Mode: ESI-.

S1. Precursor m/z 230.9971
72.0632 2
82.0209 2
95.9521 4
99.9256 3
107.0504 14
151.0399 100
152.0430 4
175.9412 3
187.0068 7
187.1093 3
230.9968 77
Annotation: Ion C8H7O6S-, likely [M-H]- of C8H8O6S; structure open. Estimated probability 0.98. RT 4.3 min. CE 30.
Ranked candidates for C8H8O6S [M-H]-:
  2-[4-(sulfooxy)phenyl]acetic acid, O=C(O)Cc1ccc(OS(=O)(=O)O)cc1: 0.30
  3-Hydroxyphenylaceitic acid sulfate, O=C(O)Cc1cccc(OS(=O)(=O)O)c1: 0.04
  none of these: 0.66
Peaks:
  230.9968 C8H7O6S- precursor
  187.0068 C7H7O4S- loss of CO2
  151.0399 C8H7O3- loss of SO3
  107.0504 C7H7O-

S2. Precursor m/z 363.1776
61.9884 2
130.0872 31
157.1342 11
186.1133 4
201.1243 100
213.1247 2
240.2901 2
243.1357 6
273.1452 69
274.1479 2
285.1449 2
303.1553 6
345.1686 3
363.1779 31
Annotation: Ion C15H27N2O8-, likely [M-H]- of C15H28N2O8; structure open. Class: Carboxylic acids and derivatives. Estimated probability 0.99. RT 3.8 min. CE 30.
Peaks:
  363.1779 C15H27N2O8- precursor
  303.1553 C13H23N2O6- loss of C2H4O2
  273.1452 C12H21N2O5- loss of C3H6O3
  243.1357 C11H19N2O4-
  201.1243 C9H17N2O3-
  157.1342 C8H17N2O-
  130.0872 C6H12NO2-

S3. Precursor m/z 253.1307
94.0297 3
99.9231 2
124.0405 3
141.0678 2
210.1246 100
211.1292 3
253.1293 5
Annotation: Ion C11H17N4O3-, likely [M-H]- of C11H18N4O3; structure open. Estimated probability 0.96. RT 2.8 min. CE 30.
Ranked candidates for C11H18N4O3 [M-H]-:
  NC(=O)CN1CCC(NC(=O)C2CCCN2)C1=O: 0.07
  NC(=O)NCCCC1NC(=O)C2CCCN2C1=O (in silico): 0.03
  none of these: 0.90
Peaks:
  253.1293 C11H17N4O3- precursor
  210.1246 C10H16N3O2- loss of HNCO

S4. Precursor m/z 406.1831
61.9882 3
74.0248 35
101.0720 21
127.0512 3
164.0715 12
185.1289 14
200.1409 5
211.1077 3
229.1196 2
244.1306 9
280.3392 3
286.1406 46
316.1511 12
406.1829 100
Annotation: Ion C16H28N3O9-, likely [M-H]- of C16H29N3O9; structure open. Estimated probability 0.97. RT 2.4 min. CE 30.
Peaks:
  406.1829 C16H28N3O9- precursor
  316.1511 C13H22N3O6- loss of C3H6O3
  286.1406 C12H20N3O5-
  244.1306 C10H18N3O4-
  229.1196 C10H17N2O4-
  200.1409 C9H18N3O2-
  185.1289 C9H17N2O2-
  164.0715 C9H10NO2-
  127.0512 C5H7N2O2-
  101.0720 C4H9N2O-
  74.0248 C2H4NO2-

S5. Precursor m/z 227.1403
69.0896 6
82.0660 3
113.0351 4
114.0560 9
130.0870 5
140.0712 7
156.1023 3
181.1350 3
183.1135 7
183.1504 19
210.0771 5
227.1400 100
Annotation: Ion formula C11H19N2O3-; adduct and structure open. Estimated probability 1.00. RT 3.7 min. CE 30.
Peaks:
  227.1400 C11H19N2O3- precursor
  183.1504 C10H19N2O- loss of CO2
  183.1135 C9H15N2O2- loss of C2H4O
  181.1350 C10H17N2O- loss of CH2O2
  156.1023 C8H14NO2- loss of C3H5NO
  140.0712 C7H10NO2- loss of C4H9NO
  130.0870 C6H12NO2- loss of C5H7NO
  114.0560 C5H8NO2-
  113.0351 C4H5N2O2-
  82.0660 C5H8N-

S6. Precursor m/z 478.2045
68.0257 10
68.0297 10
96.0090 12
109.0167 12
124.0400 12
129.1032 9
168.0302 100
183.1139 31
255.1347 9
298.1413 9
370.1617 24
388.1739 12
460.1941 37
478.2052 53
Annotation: Ion C19H32N3O11-, likely [M-H]- of C19H33N3O11; structure open. Estimated probability 0.99. RT 4.0 min. CE 30.
Peaks:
  478.2052 C19H32N3O11- precursor
  460.1941 C19H30N3O10- loss of H2O
  388.1739 C18H28O9-•
  370.1617 C16H24N3O7-
  298.1413 C13H20N3O5-
  255.1347 C12H19N2O4-
  183.1139 C9H15N2O2-
  168.0302 C7H6NO4-
  129.1032 C6H13N2O-
  124.0400 C6H6NO2-
  109.0167 C5H3NO2-•
  96.0090 C4H2NO2-

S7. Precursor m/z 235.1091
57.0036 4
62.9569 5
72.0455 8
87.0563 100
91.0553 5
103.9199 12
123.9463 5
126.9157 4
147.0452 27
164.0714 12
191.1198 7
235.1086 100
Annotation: [M-H]-, C12H16N2O3, CC(N)C(=O)NC(Cc1ccccc1)C(=O)O, Ala-phe [level 2]. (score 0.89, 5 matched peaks). RT 4.6 min. CE 30.
Peaks:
  235.1086 C12H15N2O3- precursor
  191.1198 C11H15N2O- loss of CO2
  164.0714 C9H10NO2- (*NC(Cc1ccccc1)C(=O)O)
  147.0452 C9H7O2- (*C(Cc1ccccc1)C(=O)O)
  91.0553 C7H7- (*Cc1ccccc1)
  87.0563 C3H7N2O-

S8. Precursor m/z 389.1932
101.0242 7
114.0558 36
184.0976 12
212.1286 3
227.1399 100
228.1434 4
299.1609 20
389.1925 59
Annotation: Ion C17H29N2O8-, likely [M-H]- of C17H30N2O8; structure open. Estimated probability 0.99. RT 4.6 min. CE 30.
Ranked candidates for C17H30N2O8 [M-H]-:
  CC(C)CC(NCC(=O)C(O)C(O)C(O)CO)C(=O)N1CCCC1C(=O)O (in silico): 0.14
  none of these: 0.86
Peaks:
  389.1925 C17H29N2O8- precursor
  299.1609 C14H23N2O5- loss of C3H6O3
  227.1399 C11H19N2O3-
  184.0976 C9H14NO3-
  114.0558 C5H8NO2-
  101.0242 C4H5O3-

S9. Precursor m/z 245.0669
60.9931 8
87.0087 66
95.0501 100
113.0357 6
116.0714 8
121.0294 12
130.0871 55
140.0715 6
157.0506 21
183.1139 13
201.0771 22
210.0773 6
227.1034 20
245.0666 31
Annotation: Ion formula C10H13O7-; adduct and structure open. Estimated probability 0.98. RT 1.9 min. CE 30.
Peaks:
  245.0666 C10H13O7- precursor
  201.0771 C9H13O5- loss of CO2
  157.0506 C7H9O4- loss of C3H4O3
  121.0294 C7H5O2-
  95.0501 C6H7O-
  87.0087 C3H3O3-
  60.9931 CHO3-

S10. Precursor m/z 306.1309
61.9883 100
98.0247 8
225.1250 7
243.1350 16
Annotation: Ion formula C11H20N3O7-; adduct and structure open. Estimated probability 0.96. RT 4.4 min. CE 30.
Peaks:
  98.0247 C4H4NO2-

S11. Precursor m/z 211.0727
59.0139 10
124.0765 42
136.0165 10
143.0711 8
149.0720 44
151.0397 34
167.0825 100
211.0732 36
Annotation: Ion C9H11N2O4-, likely [M-H]- of C9H12N2O4; structure open. Estimated probability 0.91. RT 4.4 min. CE 30.
Ranked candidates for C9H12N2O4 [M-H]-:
  2-(2,4-dioxo-1,3-diazaspiro[4.4]nonan-3-yl)acetic acid, O=C(O)CN1C(=O)NC2(CCCC2)C1=O: 0.12
  none of these: 0.88
Peaks:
  211.0732 C9H11N2O4- precursor
  167.0825 C8H11N2O2- loss of CO2
  151.0397 C8H7O3- loss of CH4N2O
  149.0720 C8H9N2O- loss of CH2O3
  143.0711 C7H11O3- loss of C2N2O
  124.0765 C7H10NO- loss of C2HNO3
  59.0139 C2H3O2-

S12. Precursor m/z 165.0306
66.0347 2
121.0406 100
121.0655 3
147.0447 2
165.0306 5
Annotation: Ion C7H5N2O3-, likely [M-H]- of C7H6N2O3; structure open. Estimated probability 0.99. RT 3.9 min. CE 30.
Peaks:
  165.0306 C7H5N2O3- precursor
  121.0406 C6H5N2O- loss of CO2

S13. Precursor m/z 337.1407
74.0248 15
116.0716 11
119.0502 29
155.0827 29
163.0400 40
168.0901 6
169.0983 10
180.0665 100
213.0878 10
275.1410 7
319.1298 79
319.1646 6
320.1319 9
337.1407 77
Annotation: Ion C16H21N2O6-, likely [M-H]- of C16H22N2O6; structure open. Estimated probability 1.00. RT 4.1 min. CE 30.
Peaks:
  337.1407 C16H21N2O6- precursor
  319.1298 C16H19N2O5- loss of H2O
  213.0878 C9H13N2O4-
  180.0665 C9H10NO3-
  169.0983 C8H13N2O2-
  163.0400 C9H7O3-
  155.0827 C7H11N2O2-
  119.0502 C8H7O-
  116.0716 C5H10NO2-
  74.0248 C2H4NO2-

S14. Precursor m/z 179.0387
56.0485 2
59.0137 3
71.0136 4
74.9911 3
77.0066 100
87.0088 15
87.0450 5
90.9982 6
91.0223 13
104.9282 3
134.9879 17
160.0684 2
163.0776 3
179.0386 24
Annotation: Ion C6H11O4S-, likely [M-H]- of C6H12O4S; structure open. Estimated probability 0.98. RT 2.1 min. CE 30.
Ranked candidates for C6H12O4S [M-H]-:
  2-hydroxy-3-(2-hydroxyethylsulfanyl)-2-methylpropanoic acid, CC(O)(CSCCO)C(=O)O: 0.14
  2-hydroxy-4-(2-hydroxyethylsulfanyl)butanoic acid, O=C(O)C(O)CCSCCO: 0.12
  O=C(O)C(O)CSCCCO (in silico): 0.05
  none of these: 0.69
Peaks:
  179.0386 C6H11O4S- precursor
  91.0223 C3H7OS- loss of C3H4O3
  87.0450 C4H7O2- loss of C2H4O2S
  87.0088 C3H3O3- loss of C3H8OS
  77.0066 C2H5OS-
  71.0136 C3H3O2-

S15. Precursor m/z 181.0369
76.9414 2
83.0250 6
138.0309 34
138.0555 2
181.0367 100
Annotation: Ion formula C6H5N4O3-; adduct and structure open. Estimated probability 1.00. RT 1.9 min. CE 30.
Peaks:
  181.0367 C6H5N4O3- precursor
  138.0309 C5H4N3O2- loss of HNCO
  83.0250 C3H3N2O- loss of C3H2N2O2

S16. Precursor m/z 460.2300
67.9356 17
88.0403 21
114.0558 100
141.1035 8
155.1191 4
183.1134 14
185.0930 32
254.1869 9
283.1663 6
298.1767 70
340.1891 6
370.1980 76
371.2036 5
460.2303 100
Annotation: Ion C20H34N3O9-, likely [M-H]- of C20H35N3O9; structure open. Estimated probability 0.97. RT 4.3 min. CE 30.
Ranked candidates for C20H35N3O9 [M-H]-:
  CC(C)CC(NCC(=O)C(O)C(O)C(O)CO)C(=O)NC(C)C(=O)N1CCCC1C(=O)O (in silico): 0.04
  CCC(C)C(NCC(=O)C(O)C(O)C(O)CO)C(=O)NC(C)C(=O)N1CCCC1C(=O)O (in silico): 0.04
  CCC(C)C(NC(=O)C(C)NCC(=O)C(O)C(O)C(O)CO)C(=O)N1CCCC1C(=O)O (in silico): 0.04
  CC(C)CC(NC(=O)C(C)NCC(=O)C(O)C(O)C(O)CO)C(=O)N1CCCC1C(=O)O (in silico): 0.03
  none of these: 0.85
Peaks:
  460.2303 C20H34N3O9- precursor
  370.1980 C17H28N3O6- loss of C3H6O3
  298.1767 C14H24N3O4-
  283.1663 C14H23N2O4-
  254.1869 C13H24N3O2-
  185.0930 C8H13N2O3-
  183.1134 C9H15N2O2-
  155.1191 C8H15N2O-
  141.1035 C7H13N2O-
  114.0558 C5H8NO2-
  88.0403 C3H6NO2-

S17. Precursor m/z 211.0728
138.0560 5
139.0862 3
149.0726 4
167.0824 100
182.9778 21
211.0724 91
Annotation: Ion C9H11N2O4-, likely [M-H]- of C9H12N2O4; structure open. Estimated probability 0.90. RT 1.9 min. CE 30.
Peaks:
  211.0724 C9H11N2O4- precursor
  167.0824 C8H11N2O2- loss of CO2
  149.0726 C8H9N2O- loss of CH2O3
  138.0560 C7H8NO2- loss of C2H3NO2

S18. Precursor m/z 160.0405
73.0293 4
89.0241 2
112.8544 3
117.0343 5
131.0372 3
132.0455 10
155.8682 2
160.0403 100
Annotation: Ion formula C9H6NO2-; adduct and structure open. Estimated probability 1.00. RT 3.9 min. CE 30.
Peaks:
  160.0403 C9H6NO2- precursor
  132.0455 C8H6NO- loss of CO
  131.0372 C8H5NO-•
  117.0343 C8H5O- loss of HNCO

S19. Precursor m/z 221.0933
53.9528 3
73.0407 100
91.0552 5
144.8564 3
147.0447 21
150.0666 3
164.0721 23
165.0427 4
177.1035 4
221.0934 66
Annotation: Ion formula C11H13N2O3-; adduct and structure open. Class: Carboxylic acids and derivatives. Estimated probability 1.00. RT 4.5 min. CE 30.
Peaks:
  221.0934 C11H13N2O3- precursor
  177.1035 C10H13N2O- loss of CO2
  164.0721 C9H10NO2- loss of C2H3NO
  147.0447 C9H7O2- loss of C2H6N2O
  91.0552 C7H7-
  73.0407 C2H5N2O-

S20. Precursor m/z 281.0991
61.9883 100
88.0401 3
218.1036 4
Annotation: Ion formula C9H17N2O8-; adduct and structure open. Estimated probability 0.96. RT 3.3 min. CE 30.

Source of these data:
Mass spectrometer: Thermo Scientific Q Exactive Plus
